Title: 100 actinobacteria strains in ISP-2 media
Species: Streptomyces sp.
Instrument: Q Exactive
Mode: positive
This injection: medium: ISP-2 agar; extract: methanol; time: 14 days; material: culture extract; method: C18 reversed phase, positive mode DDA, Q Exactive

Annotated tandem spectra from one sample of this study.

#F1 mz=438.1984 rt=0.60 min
113.0710   2
115.0866   98 [C5H11N2O+]
116.0899   3
131.0815   17 [C5H11N2O2+]
137.0231   2
143.0815   7 [C6H11N2O2+]
188.1030   42 [C7H14N3O3+]
233.0920   5 [C12H13N2O3+]
251.1027   100 [C12H15N2O4+ (C7H13N3O3 lost)]
252.1062   8
290.1134   6 [C14H16N3O4+ (C5H12N2O3 lost)]
420.1873   4
421.1697   2
438.1967   5 [C19H28N5O7+ precursor]
Annotation: Ion C19H28N5O7+, likely [M+H]+ of C19H27N5O7; structure open. Class: Carboxylic acids and derivatives. Confidence 0.98.
Chance of each structure for C19H27N5O7 [M+H]+: Heterobactin B, NC(CCCNC(=O)c1cccc(O)c1O)C(=O)NCC(=O)NC1CCCN(O)C1=O, p=0.18 | NCCCC(NC(=O)c1cccc(O)c1O)C(=O)NCC(=O)NC1CCCN(O)C1=O (in silico), p=0.06 | none of these, p=0.76

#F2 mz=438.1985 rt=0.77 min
115.0866   100 [C5H11N2O+]
116.0899   3
131.0815   17 [C5H11N2O2+]
137.0231   3
143.0815   7 [C6H11N2O2+]
188.1030   44 [C7H14N3O3+]
189.1064   2
233.0921   6 [C12H13N2O3+]
251.1026   100 [C12H15N2O4+ (C7H13N3O3 lost)]
252.1062   8
290.1135   5 [C14H16N3O4+ (C5H12N2O3 lost)]
420.1877   4
421.1704   3
438.1986   5 [C19H28N5O7+ precursor]
Annotation: Ion C19H28N5O7+, likely [M+H]+ of C19H27N5O7; structure open. Confidence 0.98.
Chance of each structure for C19H27N5O7 [M+H]+: Heterobactin B, NC(CCCNC(=O)c1cccc(O)c1O)C(=O)NCC(=O)NC1CCCN(O)C1=O, p=0.18 | NCCCC(NC(=O)c1cccc(O)c1O)C(=O)NCC(=O)NC1CCCN(O)C1=O (in silico), p=0.06 | none of these, p=0.76

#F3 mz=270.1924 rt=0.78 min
123.0805   1
129.1023   1
182.1654   1
183.1492   4 [C10H19N2O+ (C2H5N3O lost)]
210.1601   2 [C11H20N3O+ (CH4N2O lost)]
211.1441   42 [C11H19N2O2+ (CH5N3 lost)]
212.1475   2
228.1705   1
253.1659   14 [C12H21N4O2+ (NH3 lost)]
254.1700   1
270.1924   100 [C12H24N5O2+ precursor]
Annotation: Ion C12H24N5O2+, likely [M+H]+ of C12H23N5O2; structure open. Class: Carboxylic acids and derivatives. Confidence 0.99.
Chance of each structure for C12H23N5O2 [M+H]+: cyclo(L-Leu-Arg), CC(C)CC1NC(=O)C(CCCNC(=N)N)NC1=O, p=0.42 | CCC(C)C1NC(=O)C(CCCNC(=N)N)NC1=O (in silico), p=0.04 | none of these, p=0.54

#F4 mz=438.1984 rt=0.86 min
115.0866   100 [C5H11N2O+]
116.0898   3
131.0815   18 [C5H11N2O2+]
137.0233   3
143.0816   7 [C6H11N2O2+]
188.1029   40 [C7H14N3O3+]
233.0921   5 [C12H13N2O3+]
251.1027   98 [C12H15N2O4+ (C7H13N3O3 lost)]
252.1064   8
290.1134   5 [C14H16N3O4+ (C5H12N2O3 lost)]
420.1879   4
421.1703   3
438.1976   7 [C19H28N5O7+ precursor]
Annotation: Ion C19H28N5O7+, likely [M+H]+ of C19H27N5O7; structure open. Class: Carboxylic acids and derivatives. Confidence 0.98.
Chance of each structure for C19H27N5O7 [M+H]+: Heterobactin B, NC(CCCNC(=O)c1cccc(O)c1O)C(=O)NCC(=O)NC1CCCN(O)C1=O, p=0.18 | NCCCC(NC(=O)c1cccc(O)c1O)C(=O)NCC(=O)NC1CCCN(O)C1=O (in silico), p=0.06 | none of these, p=0.76

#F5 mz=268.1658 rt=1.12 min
125.0708   2
126.0913   4
209.1284   100 [C11H17N2O2+ (C2H5NO lost)]
210.1319   6
226.1550   54 [C11H20N3O2+ (C2H2O lost)]
227.1588   3
250.1550   3
268.1655   95 [C13H22N3O3+ precursor]
Annotation: Ion C13H22N3O3+, likely [M+H]+ of C13H21N3O3; structure open. Class: Carboxylic acids and derivatives. Confidence 0.94.
Chance of each structure for C13H21N3O3 [M+H]+: CC(=O)NCCCCC1NC(=O)C2CCCN2C1=O (in silico), p=0.21 | none of these, p=0.79

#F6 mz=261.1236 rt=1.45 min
107.0491   10 [C7H7O+ (C7H10N2O2 lost)]
120.0656   2
136.0757   46 [C8H10NO+ (C6H7NO2 lost)]
137.0790   2
147.0440   4 [C9H7O2+ (C5H10N2O lost)]
154.0738   2
155.0815   10 [C7H11N2O2+ (C7H6O lost)]
169.0859   2
188.1068   2 [C12H14NO+ (C2H3NO2 lost)]
197.1284   3
233.1285   13 [C13H17N2O2+ (CO lost)]
261.1234   100 [C14H17N2O3+ precursor]
Annotation: Tentative: cyclo(tyrosyl-prolyl) (C14H16N2O3, [M+H]+), O=C1NC(Cc2ccc(O)cc2)C(=O)N2CCCC12, or a close isomer.

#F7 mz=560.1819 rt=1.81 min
101.0234   89 [C4H5O3+]
109.0284   24 [C6H5O2+]
110.0714   20
119.0339   44 [C4H7O4+]
127.0390   100 [C6H7O3+]
129.1023   37
136.0756   6
145.0496   67 [C6H9O4+]
148.0602   6
156.0767   9
163.0601   9 [C6H11O5+]
203.0547   8 [C8H11O6+]
203.1023   8
215.1392   17
227.0552   21 [C10H11O6+]
229.1543   8
231.0974   9
241.0815   6
245.0657   45 [C10H13O7+]
263.0765   30 [C10H15O8+]
287.0760   8 [C12H15O8+]
327.1197   11
Annotation: Ion C20H34NO17+, likely [M+NH4]+ of C20H30O17; structure open. Confidence 0.97.

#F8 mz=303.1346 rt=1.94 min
126.0914   4
130.0652   8 [C9H8N+ (C7H11NO4 lost)]
131.0685   2
144.1020   6 [C7H14NO2+ (C9H5NO2 lost)]
148.0603   2
188.0707   6 [C11H10NO2+ (C5H9NO2 lost)]
195.0918   19 [C13H11N2+ (C3H8O4 lost)]
197.1287   4
205.0973   5 [C11H13N2O2+ (C5H6O2 lost)]
207.0918   3
267.1129   2
285.1235   100 [C16H17N2O3+ (H2O lost)]
286.1269   9
303.1341   76 [C16H19N2O4+ precursor]
Annotation: The ion is C16H19N2O4+. Confidence 0.99.
Chance of each structure for C16H18N2O4 [M+H]+: Aspergillspin B, OCC(O)C(O)CC(O)c1nccc2c1[nH]c1ccccc12, p=0.39 | none of these, p=0.61

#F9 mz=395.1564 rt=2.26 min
110.0713   4 [C5H8N3+]
117.0546   6 [C5H9O3+]
120.0808   5 [C8H10N+]
129.1022   10
147.0917   11 [C9H11N2+]
159.0917   6 [C10H11N2+]
173.1075   5 [C11H13N2+]
175.0866   32 [C10H11N2O+]
189.1023   8 [C11H13N2O+]
217.0972   13 [C12H13N2O2+ (C5H10N2O5 lost)]
218.0924   13 [C11H12N3O2+ (C6H11NO5 lost)]
219.0765   18 [C11H11N2O3+ (C6H12N2O4 lost)]
247.1443   9 [C14H19N2O2+ (C3H4N2O5 lost)]
273.1234   4 [C15H17N2O3+ (C2H6N2O4 lost)]
291.1339   68 [C15H19N2O4+ (C2H4N2O3 lost)]
292.1376   5
334.1401   5 [C16H20N3O5+ (CH3NO2 lost)]
335.1237   100 [C16H19N2O6+ (CH4N2O lost)]
336.1270   10
352.1503   33 [C16H22N3O6+ (HNCO lost)]
378.1295   41 [C17H20N3O7+ (NH3 lost)]
379.1332   6
Annotation: The ion is C17H23N4O7+. Confidence 0.93.

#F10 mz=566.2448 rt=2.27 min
110.0712   14 [C5H8N3+]
120.0808   42 [C8H10N+]
127.0503   15 [C5H7N2O2+]
129.1023   29
145.0608   22 [C5H9N2O3+]
166.0863   100 [C9H12NO2+]
173.0556   23 [C6H9N2O4+]
201.1232   19 [C9H17N2O3+]
223.1077   29 [C11H15N2O3+]
229.1183   36 [C10H17N2O4+]
231.0610   17 [C8H11N2O6+]
245.1132   23 [C10H17N2O5+]
270.0719   20 [C10H12N3O6+]
274.1186   43 [C14H16N3O3+]
288.0827   47 [C10H14N3O7+]
302.1133   13 [C15H16N3O4+]
320.1241   31 [C15H18N3O5+]
338.1346   53 [C15H20N3O6+]
371.1357   14
389.1458   25
435.1505   17 [C19H23N4O8+ (C6H13NO2 lost)]
453.1617   59 [C19H25N4O9+ (C6H11NO lost)]
Annotation: Ion C25H36N5O10+, likely [M+H]+ of C25H35N5O10; structure open. Class: Polypeptides. Confidence 0.99.

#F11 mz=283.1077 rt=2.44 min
181.0760   3
183.0916   7 [C12H11N2+ (C4H4O3 lost)]
209.1073   3
211.0870   2
211.1230   19 [C14H15N2+ (C2O3 lost)]
226.0169   8
237.0330   3
239.0814   4 [C14H11N2O2+ (C2H4O lost)]
255.1128   100 [C15H15N2O2+ (CO lost)]
256.1163   7
265.0275   3
265.0969   3
283.1076   63 [C16H15N2O3+ precursor]
Annotation: Ion C16H15N2O3+, likely [M+H]+ of C16H14N2O3; structure open. Confidence 0.72.

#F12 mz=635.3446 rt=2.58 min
110.0714   3
116.0705   2
129.1023   6
183.1492   6 [C10H19N2O+]
195.1128   3
199.1079   3
211.1442   8 [C11H19N2O2+]
213.1234   4 [C10H17N2O3+]
217.1184   24
217.1335   4
245.1283   3
279.1344   2
281.0770   2
294.1816   3
296.1606   15 [C14H22N3O4+]
314.1711   100 [C14H24N3O5+]
315.1749   10
391.2339   6
419.2281   5
427.2545   4
617.3311   2
635.3408   8 [C30H47N6O9+ precursor]
Annotation: Ion C30H47N6O9+, likely [M+H]+ of C30H46N6O9; structure open. Confidence 0.91.
Chance of each structure for C30H46N6O9 [M+H]+: CC(C)CC(NC(=O)C1CCCN1C(=O)C1CCC(=O)N1)C(=O)N1CCCC1C(=O)N1CCCC1C(=O)NC(C(=O)O)C(C)O (in silico), p=0.13 | CCC(C)C(NC(=O)C1CCCN1C(=O)C1CCC(=O)N1)C(=O)N1CCCC1C(=O)N1CCCC1C(=O)NC(C(=O)O)C(C)O (in silico), p=0.03 | none of these, p=0.84

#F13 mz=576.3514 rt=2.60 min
110.0713   27 [C5H8N3+]
116.0706   23 [C5H10NO2+]
120.0808   7 [C8H10N+]
129.1022   16
178.1338   7 [C10H16N3+]
183.1492   35 [C10H19N2O+]
211.1441   91 [C11H19N2O2+]
212.1477   8
223.1554   70 [C11H19N4O+]
224.1588   5
229.1548   8 [C11H21N2O3+]
235.1192   6 [C11H15N4O2+]
251.1503   100
252.1538   5
263.1393   8 [C14H19N2O3+]
326.2075   31
348.2036   12 [C17H26N5O3+]
360.1920   8 [C19H26N3O4+]
433.2932   8
461.2872   20 [C23H37N6O4+ (C5H9NO2 lost)]
468.7596   5
576.3488   10 [C28H46N7O6+ precursor]
Annotation: Ion C28H46N7O6+, likely [M+H]+ of C28H45N7O6; structure open. Class: Polypeptides. Confidence 0.98.
Chance of each structure for C28H45N7O6 [M+H]+: CC(C)CC(NC(=O)C1CCCN1C(=O)C(CC(C)C)NC(=O)C(N)Cc1cnc[nH]1)C(=O)N1CCCC1C(=O)O, p=0.13 | CCC(C)C(NC(=O)C1CCCN1C(=O)C(NC(=O)C(N)Cc1cnc[nH]1)C(C)CC)C(=O)N1CCCC1C(=O)O (in silico), p=0.04 | CCC(C)C(NC(=O)C(N)Cc1cnc[nH]1)C(=O)N1CCCC1C(=O)NC(CC(C)C)C(=O)N1CCCC1C(=O)O (in silico), p=0.03 | none of these, p=0.80

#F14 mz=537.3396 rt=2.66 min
110.0713   6 [C5H8N3+]
116.0705   4 [C5H10NO2+]
120.0808   5 [C8H10N+]
129.1022   32
166.0863   2
169.1339   4
173.0922   4
197.1285   4 [C10H17N2O2+]
209.0923   5 [C10H13N2O3+]
213.1234   5 [C10H17N2O3+]
226.1550   100 [C11H20N3O2+]
227.1027   5 [C10H15N2O4+]
227.1583   7
229.1549   3
244.1655   6 [C11H22N3O3+]
263.1388   3
298.1396   3
341.2184   38 [C16H29N4O4+ (C10H16N2O2 lost)]
342.2220   4
422.2755   2
440.2868   3
537.3391   16 [C26H45N6O6+ precursor]
Annotation: Ion C26H45N6O6+, likely [M+H]+ of C26H44N6O6; structure open. Confidence 0.98.
Chance of each structure for C26H44N6O6 [M+H]+: CC(C)C(NC(=O)C1CCCN1)C(=O)N1CCCC1C(=O)NC(CCCCN)C(=O)N1CCCC1C(=O)O (in silico), p=0.17 | none of these, p=0.83

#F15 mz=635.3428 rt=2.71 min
110.0714   3
116.0706   3
129.1021   6
183.1491   4 [C10H19N2O+]
195.1128   4
199.1076   5 [C9H15N2O3+]
211.1440   8 [C11H19N2O2+]
213.1232   4 [C10H17N2O3+]
217.1184   26 [C9H17N2O4+]
227.1029   4
229.1554   4
263.1395   3
294.1819   4
296.1604   13 [C14H22N3O4+]
314.1710   100 [C14H24N3O5+]
315.1743   9
360.1397   3
391.2335   5
419.2288   4
427.2550   4 [C20H35N4O6+]
617.3291   2
Annotation: Ion C30H47N6O9+, likely [M+H]+ of C30H46N6O9; structure open. Confidence 0.91.
Chance of each structure for C30H46N6O9 [M+H]+: CC(C)CC(NC(=O)C1CCCN1C(=O)C1CCC(=O)N1)C(=O)N1CCCC1C(=O)N1CCCC1C(=O)NC(C(=O)O)C(C)O (in silico), p=0.13 | CCC(C)C(NC(=O)C1CCCN1C(=O)C1CCC(=O)N1)C(=O)N1CCCC1C(=O)N1CCCC1C(=O)NC(C(=O)O)C(C)O (in silico), p=0.03 | none of these, p=0.84

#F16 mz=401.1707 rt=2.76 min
116.0705   3
128.1069   3
129.1021   3
138.0913   3
144.0444   5 [C9H6NO+]
150.0913   5 [C9H12NO+]
164.1071   7 [C10H14NO+]
174.0914   13 [C11H12NO+]
180.1018   5 [C10H14NO2+]
192.1019   100 [C11H14NO2+]
193.1047   5
210.1125   8 [C11H16NO3+ (C10H9NO3 lost)]
238.1074   7 [C12H16NO4+ (C9H9NO2 lost)]
250.1074   79 [C13H16NO4+ (C8H9NO2 lost)]
251.1107   6
268.1180   90 [C13H18NO5+ (C8H7NO lost)]
269.1216   7
295.1437   4 [C18H19N2O2+ (C3H6O4 lost)]
307.1440   18 [C19H19N2O2+ (C2H6O4 lost)]
325.1546   12 [C19H21N2O3+ (C2H4O3 lost)]
383.1601   8 [C21H23N2O5+ (H2O lost)]
401.1655   11
Annotation: Ion C21H25N2O6+, likely [M+H]+ of C21H24N2O6; structure open. Confidence 0.96.

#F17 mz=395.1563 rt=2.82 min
117.0546   9 [C5H9O3+]
120.0807   9 [C8H10N+]
129.1022   7
132.1019   7 [C6H14NO2+]
147.0916   14 [C9H11N2+]
159.0916   7 [C10H11N2+]
175.0867   35 [C10H11N2O+]
189.1022   8 [C11H13N2O+]
207.0764   30 [C10H11N2O3+ (C7H12N2O4 lost)]
217.0971   15 [C12H13N2O2+ (C5H10N2O5 lost)]
218.0923   11 [C11H12N3O2+ (C6H11NO5 lost)]
219.0765   18 [C11H11N2O3+ (C6H12N2O4 lost)]
247.1439   9 [C14H19N2O2+ (C3H4N2O5 lost)]
249.0847   8
264.0976   7 [C12H14N3O4+ (C5H9NO3 lost)]
291.1339   64 [C15H19N2O4+ (C2H4N2O3 lost)]
313.1033   8 [C13H17N2O7+ (C4H6N2 lost)]
335.1238   100 [C16H19N2O6+ (CH4N2O lost)]
336.1271   10
352.1504   33 [C16H22N3O6+ (HNCO lost)]
378.1295   47 [C17H20N3O7+ (NH3 lost)]
379.0930   6
Annotation: Ion C17H23N4O7+, likely [M+H]+ of C17H22N4O7; structure open. Confidence 0.91.
Chance of each structure for C17H22N4O7 [M+H]+: Cc1cc2nc(C(=O)NC(N)=O)c(=O)n(CC(O)C(O)C(O)CO)c2cc1C (in silico), p=0.11 | none of these, p=0.89

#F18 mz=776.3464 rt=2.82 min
136.0757   21 [C8H10NO+]
185.0920   2
187.0713   2
197.1284   8 [C10H17N2O2+]
203.1025   100 [C8H15N2O4+]
204.1062   4
225.1233   16 [C11H17N2O3+]
261.1234   2
340.1504   72
341.1537   6
365.1820   4
366.1660   10
383.1926   44
384.1956   4
411.1875   59
412.1905   6
458.1922   3
Annotation: Ion C35H50N7O13+, likely [M+H]+ of C35H49N7O13; structure open. Class: Polypeptides. Confidence 0.96.
Chance of each structure for C35H49N7O13 [M+H]+: CC(C)CC(NC(=O)C1CCC(=O)N1)C(=O)NC(CC(=O)O)C(=O)NC(C)C(=O)NC(Cc1ccc(O)cc1)C(=O)N1CCCC1C(=O)NC(CO)C(=O)O (in silico), p=0.10 | none of these, p=0.90

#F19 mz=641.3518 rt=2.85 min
129.1023   6
183.1492   19 [C10H19N2O+]
185.0921   9 [C8H13N2O3+]
211.1441   15 [C11H19N2O2+]
213.0869   19 [C9H13N2O4+]
229.1547   100 [C11H21N2O3+]
230.1584   6
282.1083   12 [C12H16N3O5+]
286.1760   5 [C13H24N3O4+]
298.1761   9 [C14H24N3O4+]
300.1190   41 [C12H18N3O6+]
316.1867   22 [C14H26N3O5+]
326.1711   20 [C15H24N3O5+]
385.2083   20
395.1926   17
413.2032   62 [C18H29N4O7+]
414.2061   7
510.2559   14 [C23H36N5O8+ (C6H13NO2 lost)]
528.2662   29 [C23H38N5O9+ (C6H11NO lost)]
529.2697   5
623.3406   15 [C29H47N6O9+ (H2O lost)]
641.3510   65 [C29H49N6O10+ precursor]
Annotation: Ion C29H49N6O10+, likely [M+H]+ of C29H48N6O10; structure open. Confidence 0.94.

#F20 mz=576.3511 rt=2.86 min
110.0713   29 [C5H8N3+]
116.0706   24 [C5H10NO2+]
120.0809   5 [C8H10N+]
129.1022   10
178.1336   4 [C10H16N3+]
183.1492   35 [C10H19N2O+]
201.1233   3
211.1441   98 [C11H19N2O2+]
212.1478   7
213.1232   4 [C10H17N2O3+]
223.1553   57 [C11H19N4O+]
229.1548   14 [C11H21N2O3+]
251.1503   100
252.1543   7
263.1389   4
324.2285   4
326.2075   40
327.2108   3
433.2915   5 [C22H37N6O3+ (C6H9NO3 lost)]
439.2914   4
461.2872   15 [C23H37N6O4+ (C5H9NO2 lost)]
576.3510   6 [C28H46N7O6+ precursor]
Annotation: Ion C28H46N7O6+, likely [M+H]+ of C28H45N7O6; structure open. Class: Polypeptides. Confidence 0.99.
Chance of each structure for C28H45N7O6 [M+H]+: CC(C)CC(NC(=O)C1CCCN1C(=O)C(CC(C)C)NC(=O)C(N)Cc1cnc[nH]1)C(=O)N1CCCC1C(=O)O, p=0.13 | CCC(C)C(NC(=O)C1CCCN1C(=O)C(NC(=O)C(N)Cc1cnc[nH]1)C(C)CC)C(=O)N1CCCC1C(=O)O (in silico), p=0.04 | CCC(C)C(NC(=O)C(N)Cc1cnc[nH]1)C(=O)N1CCCC1C(=O)NC(CC(C)C)C(=O)N1CCCC1C(=O)O (in silico), p=0.03 | none of these, p=0.80

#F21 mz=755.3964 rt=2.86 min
115.0864   3
129.1021   4
167.0816   5 [C8H11N2O2+]
184.1079   6 [C8H14N3O2+]
195.0764   4
212.1030   67 [C9H14N3O3+]
213.1073   3
229.1547   100 [C11H21N2O3+]
230.1583   4
244.1284   3
316.1502   3
325.1866   3
343.1979   5
377.2188   2
397.1350   3
413.2030   3
414.1629   3
423.2225   3
440.2504   35
441.2528   5
482.2254   3
Annotation: Ion C33H55N8O12+, likely [M+H]+ of C33H54N8O12; structure open. Confidence 0.93.

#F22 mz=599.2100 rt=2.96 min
129.1023   6
188.1030   2
217.1339   2
229.1548   2
231.0766   100 [C12H11N2O3+]
232.0806   5
232.1082   19 [C12H14N3O2+]
233.0923   7 [C12H13N2O3+]
276.0980   18 [C13H14N3O4+]
333.1198   4
351.1338   3
368.1250   3
384.1194   6 [C19H18N3O6+]
412.1142   48 [C20H18N3O7+ (C7H13N3O3 lost)]
413.1171   8
463.1936   8 [C20H27N6O7+ (C7H4O3 lost)]
469.1358   6 [C22H21N4O8+ (C5H10N2O2 lost)]
Annotation: Ion C27H31N6O10+, likely [M+H]+ of C27H30N6O10; structure open. Class: Carboxylic acids and derivatives. Confidence 0.98.
Chance of each structure for C27H30N6O10 [M+H]+: O=C(CNC(=O)C(CCCNC(=O)c1cccc(O)c1O)NC(=O)c1c(O)ccc2ocnc12)NC1CCCN(O)C1=O, p=0.18 | none of these, p=0.82

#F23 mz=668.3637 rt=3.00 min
129.1023   4
167.0816   3
183.1493   2
184.1082   5 [C8H14N3O2+]
195.0768   3
201.1233   4 [C9H17N2O3+]
212.1030   60 [C9H14N3O3+]
213.1064   2
229.1548   100 [C11H21N2O3+]
230.1584   5
326.1708   3
343.1978   4
377.2177   3
423.2245   3
440.2504   23
441.2532   2
533.1315   9
Annotation: Ion C30H50N7O10+, likely [M+H]+ of C30H49N7O10; structure open. Confidence 0.98.

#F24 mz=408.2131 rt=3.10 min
120.0808   30 [C8H10N+]
132.1019   98 [C6H14NO2+]
166.0863   50 [C9H12NO2+]
170.1176   13 [C9H16NO2+]
174.0550   16 [C10H8NO2+]
186.0913   6 [C12H12NO+]
197.1283   7 [C10H17N2O2+]
198.1124   77 [C10H16NO3+]
199.1157   5
215.1389   5 [C10H19N2O3+ (C10H11NO3 lost)]
231.1129   62 [C13H15N2O2+ (C7H15NO4 lost)]
232.0969   13 [C13H14NO3+ (C7H16N2O3 lost)]
232.1155   5
235.1113   6 [C17H15O+ (C3H15N3O5 lost)]
259.1076   10 [C14H15N2O3+ (C6H15NO3 lost)]
277.1181   38 [C14H17N2O4+ (C6H13NO2 lost)]
278.1022   10 [C14H16NO5+ (C6H14N2O lost)]
344.1968   8 [C19H26N3O3+ (CH2O2 + H2O lost)]
372.1918   11 [C20H26N3O4+ (2 H2O lost)]
390.2024   100 [C20H28N3O5+ (H2O lost)]
391.2070   14
408.2142   7 [C20H30N3O6+ precursor]
Annotation: Ion C20H30N3O6+, likely [M+H]+ of C20H29N3O6; structure open. Class: Carboxylic acids and derivatives. Confidence 0.99.
Chance of each structure for C20H29N3O6 [M+H]+: CC(C)CC(NC(=O)CCC(N)C(=O)NC(Cc1ccccc1)C(=O)O)C(=O)O (in silico), p=0.09 | CCC(C)C(NC(=O)CCC(N)C(=O)O)C(=O)NC(Cc1ccccc1)C(=O)O, p=0.06 | none of these, p=0.85

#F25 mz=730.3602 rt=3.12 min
110.0713   2
116.0707   3
120.0807   3
129.1022   26
130.0863   6 [C6H12NO2+]
147.1129   11 [C6H15N2O2+]
209.1285   3
217.1337   31 [C13H17N2O+]
226.1550   30 [C11H20N3O2+]
229.1549   6 [C11H21N2O3+]
244.1656   100 [C11H22N3O3+]
245.1285   5 [C14H17N2O2+]
245.1691   5
263.1396   3
340.1326   24
378.1445   3
391.2338   4
459.2061   6
487.2010   4 [C24H31N4O5S+]
488.2527   2
488.2865   19
730.3602   77 [C35H52N7O8S+ precursor]
Annotation: Ion C35H52N7O8S+, likely [M+H]+ of C35H51N7O8S; structure open. Confidence 0.93.
Chance of each structure for C35H51N7O8S [M+H]+: CSCCC(NC(=O)C1CCC(=O)N1)C(=O)N1CCCC1C(=O)NC(Cc1ccccc1)C(=O)N1CCCC1C(=O)NC(CCCCN)C(=O)O (in silico), p=0.23 | none of these, p=0.77
